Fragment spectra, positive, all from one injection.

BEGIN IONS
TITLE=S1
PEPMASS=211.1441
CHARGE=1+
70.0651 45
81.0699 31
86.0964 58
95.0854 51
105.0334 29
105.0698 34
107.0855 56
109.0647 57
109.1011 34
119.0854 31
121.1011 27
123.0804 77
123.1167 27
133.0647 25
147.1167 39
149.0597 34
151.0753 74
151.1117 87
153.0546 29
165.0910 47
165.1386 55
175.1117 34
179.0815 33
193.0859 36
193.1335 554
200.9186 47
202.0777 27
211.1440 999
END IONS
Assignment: C11H19N2O2+; most likely C11H18N2O2 as [M+H]+. No structure assigned. (p = 0.85). Observed at 2.9 min.
Structure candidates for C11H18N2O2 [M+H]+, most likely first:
44% Cyclo(proline-leucine), CC(C)CC1NC(=O)C2CCCN2C1=O
56% something else
Peak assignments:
211.1440 C11H19N2O2+ (precursor)
193.1335 C11H17N2O+
165.1386 C10H17N2+
165.0910 C10H13O2+
151.1117 C10H15O+
151.0753 C9H11O2+
133.0647 C9H9O+
119.0854 C9H11+
109.1011 C8H13+
109.0647 C7H9O+
107.0855 C8H11+
105.0698 C8H9+
105.0334 C7H5O+
95.0854 C7H11+
86.0964 C5H12N+
81.0699 C6H9+
70.0651 C4H8N+

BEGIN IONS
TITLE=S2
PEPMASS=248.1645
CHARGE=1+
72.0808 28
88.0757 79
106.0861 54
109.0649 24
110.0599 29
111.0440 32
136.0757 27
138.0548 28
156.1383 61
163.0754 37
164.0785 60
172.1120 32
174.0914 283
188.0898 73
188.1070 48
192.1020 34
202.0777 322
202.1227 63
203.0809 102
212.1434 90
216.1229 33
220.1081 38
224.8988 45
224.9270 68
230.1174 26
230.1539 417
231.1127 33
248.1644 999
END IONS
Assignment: The ion is C15H22NO2+. (p = 0.97). Observed at 2.9 min.
Peak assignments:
248.1644 C15H22NO2+ (precursor)
230.1539 C15H20NO+
212.1434 C15H18N+
202.1227 C13H16NO+
192.1020 C11H14NO2+
188.1070 C12H14NO+
174.0914 C11H12NO+
172.1120 C12H14N+
163.0754 C10H11O2+
156.1383 C9H18NO+
138.0548 C7H8NO2+
136.0757 C8H10NO+
111.0440 C6H7O2+
110.0599 C6H8NO+
109.0649 C7H9O+
106.0861 C4H12NO2+
88.0757 C4H10NO+
72.0808 C4H10N+

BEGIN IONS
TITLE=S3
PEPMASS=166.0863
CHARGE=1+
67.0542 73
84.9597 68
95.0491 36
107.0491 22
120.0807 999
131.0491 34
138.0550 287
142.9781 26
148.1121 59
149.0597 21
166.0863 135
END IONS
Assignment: C9H11NO2, [M+H]+: Phenylalanine or an isomer (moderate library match). c1(CC(N)C(=O)O)ccccc1. Class: Carboxylic acids and derivatives. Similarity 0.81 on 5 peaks. Observed at 2.8 min.
Peak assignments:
166.0863 C9H12NO2+ (precursor)
149.0597 C9H9O2+
131.0491 C9H7O+
120.0807 C8H10N+
107.0491 C7H7O+

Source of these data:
Source given for the study: environmental samples
Material: algae extract
Method: laboratory 19
Extract: PPL solid-phase extraction
Data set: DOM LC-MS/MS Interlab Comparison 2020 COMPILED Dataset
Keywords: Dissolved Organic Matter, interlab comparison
